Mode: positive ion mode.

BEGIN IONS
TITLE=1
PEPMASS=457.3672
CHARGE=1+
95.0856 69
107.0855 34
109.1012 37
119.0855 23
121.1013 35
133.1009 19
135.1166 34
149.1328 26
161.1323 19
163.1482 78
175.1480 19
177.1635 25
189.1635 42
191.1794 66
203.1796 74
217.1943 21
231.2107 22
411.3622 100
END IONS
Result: C30H49O3+; most likely C30H48O3 as [M+H]+. No structure assigned. Estimated probability 0.96. tR 7.6 min.
Annotated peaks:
- 411.3622 = C29H47O+ (CH2O2 lost)
- 231.2107 = C17H27+
- 217.1943 = C16H25+
- 203.1796 = C15H23+
- 191.1794 = C14H23+
- 189.1635 = C14H21+
- 177.1635 = C13H21+
- 175.1480 = C13H19+
- 163.1482 = C12H19+
- 161.1323 = C12H17+
- 149.1328 = C11H17+
- 135.1166 = C10H15+
- 133.1009 = C10H13+
- 121.1013 = C9H13+
- 119.0855 = C9H11+
- 109.1012 = C8H13+
- 107.0855 = C8H11+
- 95.0856 = C7H11+
Structure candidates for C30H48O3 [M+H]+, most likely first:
- Oleanolic acid, CC1(C)CCC2(C(=O)O)CCC3(C)C(=CCC4C5(C)CCC(O)C(C)(C)C5CCC43C)C2C1: 0.30
- Ursolic acid, CC1CCC2(C(=O)O)CCC3(C)C(=CCC4C5(C)CCC(O)C(C)(C)C5CCC43C)C2C1C: 0.15
- CC(C)=C1CCC2(C(=O)O)CCC3(C)C(CCC4C5(C)CCC(O)C(C)(C)C5CCC43C)C12: 0.08
- 28-oxoallobetulin, CC1(C)CCC23CCC4(C)C(CCC5C6(C)CCC(O)C(C)(C)C6CCC54C)C2C1OC3=O: 0.04
- Maprounic acid, CC1(C)CCC2(C(=O)O)CC=C3C(C)(CCC4C3(C)CCC3C(C)(C)C(O)CCC43C)C2C1: 0.03
- not listed: 0.40

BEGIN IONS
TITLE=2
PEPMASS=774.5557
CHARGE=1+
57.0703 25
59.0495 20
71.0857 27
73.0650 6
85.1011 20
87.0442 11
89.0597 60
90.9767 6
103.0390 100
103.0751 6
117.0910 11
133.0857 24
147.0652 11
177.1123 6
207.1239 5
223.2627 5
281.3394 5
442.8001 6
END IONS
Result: C38H80NO14+; most likely C38H76O14 as [M+NH4]+. No structure assigned. Class: Carboxylic acids and derivatives. Estimated probability 0.98. tR 7.6 min.
Annotated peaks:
- 177.1123 = C8H17O4+
- 147.0652 = C6H11O4+
- 133.0857 = C6H13O3+
- 117.0910 = C6H13O2+
- 103.0751 = C5H11O2+
- 103.0390 = C4H7O3+
- 89.0597 = C4H9O2+
- 87.0442 = C4H7O2+
- 85.1011 = C6H13+
- 73.0650 = C4H9O+
- 71.0857 = C5H11+
- 59.0495 = C3H7O+
- 57.0703 = C4H9+
Structure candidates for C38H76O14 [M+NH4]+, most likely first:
- CCCCCCCCCCCCCCOCCOCCOCCOCCOCCOCCOCCOCCOCCOCCOCCOCC(=O)O: 0.30
- CCCCCCCCCCOCCOCCOCCOCCOCCOCCOCCOCCOCCOCCOCCOCC(=O)OC(C)(C)C: 0.05
- CCCCCCCCCCCCCCOCCOCCOC(=O)COCCOCCOCCOCCOCCOCCOCCOCCOCCO (in silico): 0.04
- not listed: 0.61

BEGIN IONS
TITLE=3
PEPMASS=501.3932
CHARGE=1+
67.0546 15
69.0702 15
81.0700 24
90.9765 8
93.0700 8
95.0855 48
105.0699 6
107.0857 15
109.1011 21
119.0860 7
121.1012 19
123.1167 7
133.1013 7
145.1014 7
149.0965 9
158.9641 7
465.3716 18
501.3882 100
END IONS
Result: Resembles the [M+H]+ spectrum of Dipterocarpol (CC(C)=CCCC(C)(O)C1CCC2(C)C1CCC1C3(C)CCC(=O)C(C)(C)C3CCC12C, m/z 443.3884); the precursor differs by +C2H2O2. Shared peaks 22, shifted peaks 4. Likely C32H52O4, observed as [M+H]+. The link is tentative. tR 7.6 min.
Annotated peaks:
- 501.3882 = precursor
- 465.3716 = C32H49O2+ (2 H2O lost)
- 145.1014 = C11H13+
- 133.1013 = C10H13+
- 123.1167 = C9H15+
- 121.1012 = C9H13+
- 119.0860 = C9H11+
- 109.1011 = C8H13+
- 107.0857 = C8H11+
- 105.0699 = C8H9+
- 95.0855 = C7H11+
- 93.0700 = C7H9+
- 81.0700 = C6H9+
- 69.0702 = C5H9+
- 67.0546 = C5H7+

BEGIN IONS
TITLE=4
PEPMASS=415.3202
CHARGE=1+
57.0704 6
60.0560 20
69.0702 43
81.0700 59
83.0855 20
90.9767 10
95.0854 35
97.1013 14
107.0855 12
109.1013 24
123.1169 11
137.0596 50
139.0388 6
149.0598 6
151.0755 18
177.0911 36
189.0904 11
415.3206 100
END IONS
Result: The ion is C27H43O3+. Estimated probability 0.99. tR 7.6 min.
Annotated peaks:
- 415.3206 = precursor
- 189.0904 = C12H13O2+
- 177.0911 = C11H13O2+
- 151.0755 = C9H11O2+
- 149.0598 = C9H9O2+
- 139.0388 = C7H7O3+
- 137.0596 = C8H9O2+
- 123.1169 = C9H15+
- 109.1013 = C8H13+
- 107.0855 = C8H11+
- 97.1013 = C7H13+
- 95.0854 = C7H11+
- 83.0855 = C6H11+
- 81.0700 = C6H9+
- 69.0702 = C5H9+
- 57.0704 = C4H9+

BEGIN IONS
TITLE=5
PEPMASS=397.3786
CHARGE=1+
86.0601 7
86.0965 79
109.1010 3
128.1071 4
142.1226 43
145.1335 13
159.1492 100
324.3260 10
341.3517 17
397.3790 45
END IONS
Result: C24H49N2O2+; most likely C24H48N2O2 as [M+H]+. No structure assigned. Estimated probability 0.97. tR 7.6 min.
Annotated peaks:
- 397.3790 = precursor
- 341.3517 = C21H45N2O+ (C3H4O lost)
- 324.3260 = C21H42NO+ (C3H7NO lost)
- 159.1492 = C8H19N2O+
- 145.1335 = C7H17N2O+
- 142.1226 = C8H16NO+
- 86.0965 = C5H12N+
- 86.0601 = C4H8NO+
Structure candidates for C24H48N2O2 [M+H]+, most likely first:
- CCCCCCCCCCCCCCCC(=O)NCCCCCNC(=O)CC (in silico): 0.13
- not listed: 0.87

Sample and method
Species: Homo sapiens
MS platform: Q Exactive
Preparation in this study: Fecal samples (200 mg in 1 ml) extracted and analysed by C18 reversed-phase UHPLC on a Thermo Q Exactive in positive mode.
Treatment: stored dry (no buffer)
Material: stool
Method: C18 RP UHPLC positive, Q Exactive
Study: Neurogerm Core buffer-stored samples.
